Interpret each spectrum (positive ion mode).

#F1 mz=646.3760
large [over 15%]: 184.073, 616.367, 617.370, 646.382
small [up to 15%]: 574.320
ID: C31H53N5NaO8+; most likely C31H53N5O8 as [M+Na]+. No structure assigned. Class: Peptidomimetics. Retention 5.5 min.
Annotated peaks: 646.382 = C31H53N5NaO8+ (precursor) | 616.367 = C30H51N5NaO7+ (CH2O lost) | 574.320 = C27H45N5NaO7+ (C4H8O lost) | 184.073 = C10H11NNaO+

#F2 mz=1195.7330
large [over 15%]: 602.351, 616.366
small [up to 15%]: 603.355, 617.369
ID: Unassigned. Retention 5.4 min.

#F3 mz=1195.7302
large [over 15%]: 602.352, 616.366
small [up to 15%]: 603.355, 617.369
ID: Unknown. Retention 5.6 min.

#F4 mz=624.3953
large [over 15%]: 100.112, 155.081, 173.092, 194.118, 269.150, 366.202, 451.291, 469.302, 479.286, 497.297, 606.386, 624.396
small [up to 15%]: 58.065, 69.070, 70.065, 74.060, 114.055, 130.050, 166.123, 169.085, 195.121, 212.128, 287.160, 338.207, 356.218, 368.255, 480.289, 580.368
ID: C31H54N5O8+; most likely C31H53N5O8 as [M+H]+. No structure assigned. Class: Peptidomimetics. Retention 5.4 min.
Annotated peaks: 624.396 = C31H54N5O8+ (precursor) | 606.386 = C31H52N5O7+ (H2O lost) | 497.297 = C24H41N4O7+ | 479.286 = C24H39N4O6+ | 469.302 = C23H41N4O6+ | 451.291 = C23H39N4O5+ | 368.255 = C19H34N3O4+ | 366.202 = C18H28N3O5+ | 356.218 = C17H30N3O5+ | 338.207 = C17H28N3O4+ | 287.160 = C13H23N2O5+ | 269.150 = C13H21N2O4+ | 212.128 = C11H18NO3+ | 194.118 = C11H16NO2+ | 173.092 = C7H13N2O3+ | 169.085 = C9H13O3+ | 166.123 = C10H16NO+ | 155.081 = C7H11N2O2+ | 130.050 = C5H8NO3+ | 114.055 = C5H8NO2+ | 100.112 = C6H14N+ | 74.060 = C3H8NO+ | 70.065 = C4H8N+ | 69.070 = C5H9+ | 58.065 = C3H8N+

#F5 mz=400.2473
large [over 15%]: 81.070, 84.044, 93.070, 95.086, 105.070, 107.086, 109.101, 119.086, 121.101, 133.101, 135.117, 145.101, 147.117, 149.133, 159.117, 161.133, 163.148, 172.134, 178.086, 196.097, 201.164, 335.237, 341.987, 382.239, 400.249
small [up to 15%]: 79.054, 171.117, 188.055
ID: Level 3: C24H33NO4 | [M+H]+ | Altersetin or isomer | CC=CC=CC1C=CC2CC(C)CCC2C1(C)C(O)=C1C(=O)C(C(C)O)N=C1O Ambiguous: CC=CC=CC1C=CC2CC(C)CCC2C1(C)C(=O)c1c(O)[nH]c(C(C)O)c1O fits too. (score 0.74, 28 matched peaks). Retention 5.5 min.
Annotated peaks: 400.249 = C24H34NO4+ (precursor) | 382.239 = C24H32NO3+ (H2O lost) | 201.164 = C15H21+ | 196.097 = C10H14NO3+ | 178.086 = C10H12NO2+ | 171.117 = C13H15+ | 163.148 = C12H19+ | 161.133 = C12H17+ | 159.117 = C12H15+ | 147.117 = C11H15+ | 145.101 = C11H13+ | 133.101 = C10H13+ | 121.101 = C9H13+ | 119.086 = C9H11+ | 109.101 = C8H13+ | 107.086 = C8H11+ | 105.070 = C8H9+ | 95.086 = C7H11+ | 93.070 = C7H9+ | 84.044 = C4H6NO+ | 81.070 = C6H9+ | 79.054 = C6H7+

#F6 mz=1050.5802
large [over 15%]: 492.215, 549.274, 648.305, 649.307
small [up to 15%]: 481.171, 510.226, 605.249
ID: Not annotated. Retention 5.6 min.

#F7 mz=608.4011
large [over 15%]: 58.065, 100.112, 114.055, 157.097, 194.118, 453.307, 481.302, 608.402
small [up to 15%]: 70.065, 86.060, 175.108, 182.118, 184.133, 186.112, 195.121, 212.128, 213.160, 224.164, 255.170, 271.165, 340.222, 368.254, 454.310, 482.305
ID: C31H54N5O7+; most likely C31H53N5O7 as [M+H]+. No structure assigned. Class: Peptidomimetics. Retention 5.5 min.
Annotated peaks: 608.402 = C31H54N5O7+ (precursor) | 481.302 = C24H41N4O6+ | 453.307 = C23H41N4O5+ | 368.254 = C19H34N3O4+ | 340.222 = C17H30N3O4+ | 271.165 = C13H23N2O4+ | 255.170 = C13H23N2O3+ | 224.164 = C13H22NO2+ | 213.160 = C11H21N2O2+ | 212.128 = C11H18NO3+ | 194.118 = C11H16NO2+ | 186.112 = C9H16NO3+ | 184.133 = C10H18NO2+ | 182.118 = C10H16NO2+ | 175.108 = C7H15N2O3+ | 157.097 = C7H13N2O2+ | 114.055 = C5H8NO2+ | 100.112 = C6H14N+ | 86.060 = C4H8NO+ | 70.065 = C4H8N+ | 58.065 = C3H8N+
Candidates for C31H53N5O7 [M+H]+, with the chance of each: 0.07 CCC(C)C1NC(=O)C2CCCN2C(=O)C(C(C)CC)OC(=O)CCNC(=O)C(C)N(C)C(=O)C(C(C)CC)N(C)C1=O | 0.06 CCC(C)C1N=C(O)C2CCCN2C(=O)C(CC(C)C)OC(=O)CCN=C(O)C(C)N(C)C(=O)C(C(C)CC)N(C)C1=O | 0.87 other

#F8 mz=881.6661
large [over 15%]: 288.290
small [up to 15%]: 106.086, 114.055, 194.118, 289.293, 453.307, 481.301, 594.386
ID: No confident match or formula. Retention 5.5 min.

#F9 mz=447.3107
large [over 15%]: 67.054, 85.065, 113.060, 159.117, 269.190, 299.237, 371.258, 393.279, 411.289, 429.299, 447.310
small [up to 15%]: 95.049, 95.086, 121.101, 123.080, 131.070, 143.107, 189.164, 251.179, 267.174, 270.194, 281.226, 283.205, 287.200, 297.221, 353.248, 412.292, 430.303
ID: The ion is C27H43O5+. Retention 5.5 min.
Annotated peaks: 447.310 = C27H43O5+ (precursor) | 429.299 = C27H41O4+ (H2O lost) | 411.289 = C27H39O3+ (2 H2O lost) | 393.279 = C27H37O2+ (3 H2O lost) | 371.258 = C24H35O3+ (C3H8O2 lost) | 353.248 = C24H33O2+ (C3H10O3 lost) | 299.237 = C21H31O+ | 297.221 = C21H29O+ | 287.200 = C19H27O2+ | 283.205 = C20H27O+ | 281.226 = C21H29+ | 269.190 = C19H25O+ | 189.164 = C14H21+ | 159.117 = C12H15+ | 143.107 = C8H15O2+ | 131.070 = C6H11O3+ | 123.080 = C8H11O+ | 121.101 = C9H13+ | 113.060 = C6H9O2+ | 95.086 = C7H11+ | 95.049 = C6H7O+ | 85.065 = C5H9O+ | 67.054 = C5H7+

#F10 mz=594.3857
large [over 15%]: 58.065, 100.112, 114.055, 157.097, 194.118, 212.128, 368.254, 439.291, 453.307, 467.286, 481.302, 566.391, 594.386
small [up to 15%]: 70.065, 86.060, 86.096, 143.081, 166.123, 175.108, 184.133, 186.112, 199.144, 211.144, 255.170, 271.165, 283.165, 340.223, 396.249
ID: The ion is C30H52N5O7+. Class: Peptidomimetics. Retention 5.6 min.
Annotated peaks: 594.386 = C30H52N5O7+ (precursor) | 566.391 = C29H52N5O6+ (CO lost) | 481.302 = C24H41N4O6+ | 467.286 = C23H39N4O6+ | 453.307 = C23H41N4O5+ | 439.291 = C22H39N4O5+ | 396.249 = C20H34N3O5+ | 368.254 = C19H34N3O4+ | 340.223 = C17H30N3O4+ | 283.165 = C14H23N2O4+ | 271.165 = C13H23N2O4+ | 255.170 = C13H23N2O3+ | 212.128 = C11H18NO3+ | 211.144 = C11H19N2O2+ | 199.144 = C10H19N2O2+ | 194.118 = C11H16NO2+ | 186.112 = C9H16NO3+ | 184.133 = C10H18NO2+ | 175.108 = C7H15N2O3+ | 166.123 = C10H16NO+ | 157.097 = C7H13N2O2+ | 143.081 = C6H11N2O2+ | 114.055 = C5H8NO2+ | 100.112 = C6H14N+ | 86.096 = C5H12N+ | 86.060 = C4H8NO+ | 70.065 = C4H8N+ | 58.065 = C3H8N+

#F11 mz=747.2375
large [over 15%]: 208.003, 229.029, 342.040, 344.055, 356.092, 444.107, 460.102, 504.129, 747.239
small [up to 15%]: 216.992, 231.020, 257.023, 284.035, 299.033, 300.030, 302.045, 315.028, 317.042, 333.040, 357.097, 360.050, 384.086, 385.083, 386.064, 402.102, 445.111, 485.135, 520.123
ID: Not annotated. Retention 5.5 min.

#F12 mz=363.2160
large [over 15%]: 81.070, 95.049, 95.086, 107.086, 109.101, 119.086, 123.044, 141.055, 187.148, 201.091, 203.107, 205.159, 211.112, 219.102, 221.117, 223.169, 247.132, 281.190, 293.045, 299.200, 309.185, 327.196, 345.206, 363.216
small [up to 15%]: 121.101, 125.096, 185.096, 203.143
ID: The ion is C21H31O5+. Class: Prenol lipids. Retention 5.4 min.
Annotated peaks: 363.216 = C21H31O5+ (precursor) | 345.206 = C21H29O4+ (H2O lost) | 327.196 = C21H27O3+ (2 H2O lost) | 309.185 = C21H25O2+ (3 H2O lost) | 299.200 = C20H27O2+ (CH2O2 + H2O lost) | 281.190 = C20H25O+ (CH6O4 lost) | 247.132 = C15H19O3+ | 223.169 = C14H23O2+ | 221.117 = C13H17O3+ | 219.102 = C13H15O3+ | 205.159 = C14H21O+ | 203.143 = C14H19O+ | 203.107 = C13H15O2+ | 201.091 = C13H13O2+ | 187.148 = C14H19+ | 185.096 = C13H13O+ | 141.055 = C7H9O3+ | 125.096 = C8H13O+ | 123.044 = C7H7O2+ | 121.101 = C9H13+ | 119.086 = C9H11+ | 109.101 = C8H13+ | 107.086 = C8H11+ | 95.086 = C7H11+ | 95.049 = C6H7O+ | 81.070 = C6H9+

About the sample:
Organism or sample type: Alternaria
Acquired on: Q Exactive
Method: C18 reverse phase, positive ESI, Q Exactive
Time: 3 weeks
Extract: ethyl acetate
Material: fungal culture extract
Project: Chemical and Genetic Fungal Diversity
Keywords: LCMS, ALTERNARIA
MassIVE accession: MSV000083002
